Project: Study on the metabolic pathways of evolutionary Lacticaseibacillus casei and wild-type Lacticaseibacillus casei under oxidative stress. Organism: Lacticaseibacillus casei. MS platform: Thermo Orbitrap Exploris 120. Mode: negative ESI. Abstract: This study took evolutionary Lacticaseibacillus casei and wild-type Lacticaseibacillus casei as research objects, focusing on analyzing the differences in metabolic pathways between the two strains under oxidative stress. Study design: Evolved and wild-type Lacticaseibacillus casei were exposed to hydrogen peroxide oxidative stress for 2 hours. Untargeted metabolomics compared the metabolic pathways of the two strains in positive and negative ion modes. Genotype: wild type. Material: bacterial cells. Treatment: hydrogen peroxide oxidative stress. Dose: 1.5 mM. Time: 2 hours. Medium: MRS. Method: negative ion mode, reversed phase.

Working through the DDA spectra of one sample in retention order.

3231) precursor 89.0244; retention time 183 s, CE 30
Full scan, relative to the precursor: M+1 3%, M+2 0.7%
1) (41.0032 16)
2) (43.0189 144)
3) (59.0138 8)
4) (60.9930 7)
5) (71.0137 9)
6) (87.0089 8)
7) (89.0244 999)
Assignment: Ion formula C3H5O3-; adduct and structure open. May be an in-source fragment. Estimated probability 1.00.
Peak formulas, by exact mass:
  m/z 41.0032 C2HO- (CH4O2 lost)
  m/z 43.0189 C2H3O- (CH2O2 lost)
  m/z 59.0138 C2H3O2- (CH2O lost)
  m/z 60.9930 CHO3- (C2H4 lost)
  m/z 71.0137 C3H3O2- (H2O lost)
  m/z 89.0244 C3H5O3- precursor

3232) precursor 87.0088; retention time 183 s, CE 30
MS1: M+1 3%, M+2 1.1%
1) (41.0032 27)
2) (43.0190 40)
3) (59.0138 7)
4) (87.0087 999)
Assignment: Ion formula C3H3O3-; adduct and structure open. Estimated probability 1.00.
Peak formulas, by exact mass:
  m/z 41.0032 C2HO- (CH2O2 lost)
  m/z 43.0190 C2H3O- (CO2 lost)
  m/z 59.0138 C2H3O2- (CO lost)
  m/z 87.0087 C3H3O3- precursor

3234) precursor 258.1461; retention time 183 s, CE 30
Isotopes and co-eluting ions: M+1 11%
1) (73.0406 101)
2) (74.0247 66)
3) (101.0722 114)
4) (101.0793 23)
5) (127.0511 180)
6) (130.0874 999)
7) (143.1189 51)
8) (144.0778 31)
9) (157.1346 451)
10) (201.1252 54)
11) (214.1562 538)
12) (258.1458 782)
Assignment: Ion formula C11H20N3O4-; adduct and structure open. Likely class: Carboxylic acids and derivatives. May be an in-source fragment. Estimated probability 1.00.
Peak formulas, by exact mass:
  m/z 73.0406 C2H5N2O-
  m/z 74.0247 C2H4NO2-
  m/z 101.0722 C4H9N2O-
  m/z 127.0511 C5H7N2O2-
  m/z 130.0874 C6H12NO2-
  m/z 143.1189 C7H15N2O-
  m/z 157.1346 C8H17N2O-
  m/z 201.1252 C9H17N2O3- (C2H3NO lost)
  m/z 214.1562 C10H20N3O2- (CO2 lost)
  m/z 258.1458 C11H20N3O4- precursor

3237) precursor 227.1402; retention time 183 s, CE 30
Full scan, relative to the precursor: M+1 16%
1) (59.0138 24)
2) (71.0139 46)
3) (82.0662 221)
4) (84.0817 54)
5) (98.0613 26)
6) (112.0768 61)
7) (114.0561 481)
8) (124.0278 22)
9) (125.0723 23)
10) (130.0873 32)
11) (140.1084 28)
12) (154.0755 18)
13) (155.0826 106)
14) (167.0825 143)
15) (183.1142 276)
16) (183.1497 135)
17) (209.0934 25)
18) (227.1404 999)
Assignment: Ion formula C11H19N2O3-; adduct and structure open. Likely class: Carboxylic acids and derivatives. May be an in-source fragment. Estimated probability 1.00.
Peak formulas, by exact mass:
  m/z 59.0138 C2H3O2-
  m/z 71.0139 C3H3O2-
  m/z 82.0662 C5H8N-
  m/z 84.0817 C5H10N-
  m/z 98.0613 C5H8NO-
  m/z 112.0768 C6H10NO-
  m/z 114.0561 C5H8NO2-
  m/z 125.0723 C6H9N2O-
  m/z 130.0873 C6H12NO2- (C5H7NO lost)
  m/z 140.1084 C8H14NO- (C3H5NO2 lost)
  m/z 155.0826 C7H11N2O2- (C4H8O lost)
  m/z 167.0825 C8H11N2O2- (C3H8O lost)
  m/z 183.1142 C9H15N2O2- (C2H4O lost)
  m/z 183.1497 C10H19N2O- (CO2 lost)
  m/z 227.1404 C11H19N2O3- precursor

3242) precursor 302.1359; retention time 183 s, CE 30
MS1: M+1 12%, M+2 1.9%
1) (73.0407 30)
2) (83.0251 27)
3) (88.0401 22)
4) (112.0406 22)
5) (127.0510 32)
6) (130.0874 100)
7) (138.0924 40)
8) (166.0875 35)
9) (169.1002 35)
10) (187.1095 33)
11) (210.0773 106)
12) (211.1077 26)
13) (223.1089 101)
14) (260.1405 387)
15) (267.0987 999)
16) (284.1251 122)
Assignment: Ion formula C12H20N3O6-; adduct and structure open. May be an in-source fragment. Estimated probability 0.99.
Peak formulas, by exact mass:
  m/z 130.0874 C6H12NO2-
  m/z 138.0924 C8H12NO-
  m/z 210.0773 C10H12NO4- (C2H8N2O2 lost)
  m/z 223.1089 C11H15N2O3- (CH5NO3 lost)
  m/z 267.0987 C12H15N2O5- (H2O + NH3 lost)
  m/z 284.1251 C12H18N3O5- (H2O lost)

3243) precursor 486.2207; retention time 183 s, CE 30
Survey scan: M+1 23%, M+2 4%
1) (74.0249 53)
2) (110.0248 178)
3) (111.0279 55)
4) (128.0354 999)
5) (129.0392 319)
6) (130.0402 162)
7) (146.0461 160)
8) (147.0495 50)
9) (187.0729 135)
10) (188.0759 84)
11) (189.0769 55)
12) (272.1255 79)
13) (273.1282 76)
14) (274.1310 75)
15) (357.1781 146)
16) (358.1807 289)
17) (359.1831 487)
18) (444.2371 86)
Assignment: Ion formula C20H32N5O9-; adduct and structure open. May be an in-source fragment. Estimated probability 0.94.
Peak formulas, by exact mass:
  m/z 74.0249 C2H4NO2-
  m/z 110.0248 C5H4NO2-
  m/z 128.0354 C5H6NO3-
  m/z 146.0461 C5H8NO4-
  m/z 187.0729 C7H11N2O4-
  m/z 189.0769 C8H13O5-
  m/z 272.1255 C11H18N3O5-
  m/z 274.1310 C13H16N5O2-
  m/z 357.1781 C15H25N4O6-
  m/z 359.1831 C16H27N2O7-

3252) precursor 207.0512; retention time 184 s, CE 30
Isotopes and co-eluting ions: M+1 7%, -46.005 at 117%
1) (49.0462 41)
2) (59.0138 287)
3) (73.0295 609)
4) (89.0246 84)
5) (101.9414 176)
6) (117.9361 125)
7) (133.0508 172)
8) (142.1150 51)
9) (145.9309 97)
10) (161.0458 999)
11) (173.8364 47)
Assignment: Ion formula C7H11O7-; adduct and structure open. Estimated probability 1.00.
Peak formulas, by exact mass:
  m/z 59.0138 C2H3O2-
  m/z 73.0295 C3H5O2-
  m/z 89.0246 C3H5O3-
  m/z 133.0508 C5H9O4- (C2H2O3 lost)
  m/z 161.0458 C6H9O5- (CH2O2 lost)

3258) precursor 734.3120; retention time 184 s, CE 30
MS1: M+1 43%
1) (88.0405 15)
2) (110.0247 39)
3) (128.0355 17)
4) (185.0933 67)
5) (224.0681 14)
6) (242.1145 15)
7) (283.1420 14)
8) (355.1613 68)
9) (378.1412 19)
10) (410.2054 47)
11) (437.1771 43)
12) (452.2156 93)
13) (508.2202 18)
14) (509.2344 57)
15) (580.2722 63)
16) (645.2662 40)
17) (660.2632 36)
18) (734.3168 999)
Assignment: Unknown.

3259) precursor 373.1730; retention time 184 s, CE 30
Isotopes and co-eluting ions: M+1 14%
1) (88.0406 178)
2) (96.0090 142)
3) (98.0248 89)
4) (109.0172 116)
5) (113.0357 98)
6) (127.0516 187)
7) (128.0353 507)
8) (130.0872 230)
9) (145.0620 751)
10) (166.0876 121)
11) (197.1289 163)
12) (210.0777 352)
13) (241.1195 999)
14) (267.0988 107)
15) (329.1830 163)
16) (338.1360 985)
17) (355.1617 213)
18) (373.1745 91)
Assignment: Ion C15H25N4O7-, likely [M-H]- of C15H26N4O7; structure open. Estimated probability 0.99.
Peak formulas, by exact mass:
  m/z 88.0406 C3H6NO2-
  m/z 96.0090 C4H2NO2-
  m/z 98.0248 C4H4NO2-
  m/z 109.0172 C5H3NO2-•
  m/z 113.0357 C4H5N2O2-
  m/z 127.0516 C5H7N2O2-
  m/z 128.0353 C5H6NO3-
  m/z 130.0872 C6H12NO2-
  m/z 145.0620 C5H9N2O3-
  m/z 166.0876 C9H12NO2-
  m/z 197.1289 C10H17N2O2-
  m/z 210.0777 C10H12NO4-
  m/z 241.1195 C11H17N2O4-
  m/z 267.0988 C12H15N2O5-
  m/z 329.1830 C14H25N4O5- (CO2 lost)
  m/z 338.1360 C15H20N3O6- (H2O + NH3 lost)
  m/z 355.1617 C15H23N4O6- (H2O lost)
  m/z 373.1745 C15H25N4O7- precursor

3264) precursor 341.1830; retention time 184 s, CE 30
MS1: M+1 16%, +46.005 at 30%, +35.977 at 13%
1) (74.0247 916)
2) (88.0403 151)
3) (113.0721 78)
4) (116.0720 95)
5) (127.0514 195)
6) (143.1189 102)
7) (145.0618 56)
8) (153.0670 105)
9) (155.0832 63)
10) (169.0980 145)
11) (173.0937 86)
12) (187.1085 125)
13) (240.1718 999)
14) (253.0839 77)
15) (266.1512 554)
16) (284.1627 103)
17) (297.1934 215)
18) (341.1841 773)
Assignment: Ion formula C15H25N4O5-; adduct and structure open. Likely class: Polypeptides. Estimated probability 1.00.
Peak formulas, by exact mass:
  m/z 74.0247 C2H4NO2-
  m/z 88.0403 C3H6NO2-
  m/z 113.0721 C5H9N2O-
  m/z 116.0720 C5H10NO2-
  m/z 127.0514 C5H7N2O2-
  m/z 143.1189 C7H15N2O-
  m/z 145.0618 C5H9N2O3-
  m/z 153.0670 C7H9N2O2-
  m/z 155.0832 C7H11N2O2-
  m/z 169.0980 C8H13N2O2-
  m/z 173.0937 C7H13N2O3-
  m/z 187.1085 C8H15N2O3-
  m/z 240.1718 C12H22N3O2-
  m/z 253.0839 C11H13N2O5- (C4H12N2 lost)
  m/z 266.1512 C13H20N3O3- (C2H5NO2 lost)
  m/z 297.1934 C14H25N4O3- (CO2 lost)
  m/z 341.1841 C15H25N4O5- precursor

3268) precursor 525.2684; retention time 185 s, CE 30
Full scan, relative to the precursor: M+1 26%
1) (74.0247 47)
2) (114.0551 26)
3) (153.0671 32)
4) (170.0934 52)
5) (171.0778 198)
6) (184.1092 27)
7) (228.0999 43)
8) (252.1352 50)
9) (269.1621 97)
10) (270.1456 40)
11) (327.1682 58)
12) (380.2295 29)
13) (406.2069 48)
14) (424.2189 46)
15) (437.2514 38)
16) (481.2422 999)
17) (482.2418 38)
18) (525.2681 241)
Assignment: Ion C23H37N6O8-, likely [M-H]- of C23H38N6O8; structure open. Likely class: Polypeptides. Estimated probability 0.98.
Peak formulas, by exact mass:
  m/z 74.0247 C2H4NO2-
  m/z 170.0934 C7H12N3O2-
  m/z 171.0778 C7H11N2O3-
  m/z 228.0999 C9H14N3O4-
  m/z 252.1352 C12H18N3O3-
  m/z 269.1621 C12H21N4O3-
  m/z 270.1456 C12H20N3O4-
  m/z 327.1682 C14H23N4O5-
  m/z 481.2422 C21H33N6O7- (C2H4O lost)
  m/z 525.2681 C23H37N6O8- precursor

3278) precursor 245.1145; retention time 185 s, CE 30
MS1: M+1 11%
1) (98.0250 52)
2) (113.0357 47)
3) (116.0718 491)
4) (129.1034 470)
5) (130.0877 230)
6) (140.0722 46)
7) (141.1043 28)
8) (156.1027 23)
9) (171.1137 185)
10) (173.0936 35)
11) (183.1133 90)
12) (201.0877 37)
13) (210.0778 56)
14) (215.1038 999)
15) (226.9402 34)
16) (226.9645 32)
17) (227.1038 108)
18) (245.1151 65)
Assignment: Ion C10H17N2O5-, likely [M-H]- of C10H18N2O5; structure open. Likely class: Carboxylic acids and derivatives. Estimated probability 1.00.
Possible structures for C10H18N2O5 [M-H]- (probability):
  CC(=O)NC(CO)C(=O)NC(C(=O)O)C(C)C (in silico), p=0.19
  none of these, p=0.81
Peak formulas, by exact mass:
  m/z 98.0250 C4H4NO2-
  m/z 113.0357 C4H5N2O2-
  m/z 116.0718 C5H10NO2-
  m/z 129.1034 C6H13N2O-
  m/z 130.0877 C6H12NO2-
  m/z 140.0722 C7H10NO2-
  m/z 171.1137 C8H15N2O2- (C2H2O3 lost)
  m/z 183.1133 C9H15N2O2- (CH2O3 lost)
  m/z 210.0778 C10H12NO4- (H2O + NH3 lost)
  m/z 215.1038 C9H15N2O4- (CH2O lost)
  m/z 227.1038 C10H15N2O4- (H2O lost)
  m/z 245.1151 C10H17N2O5- precursor
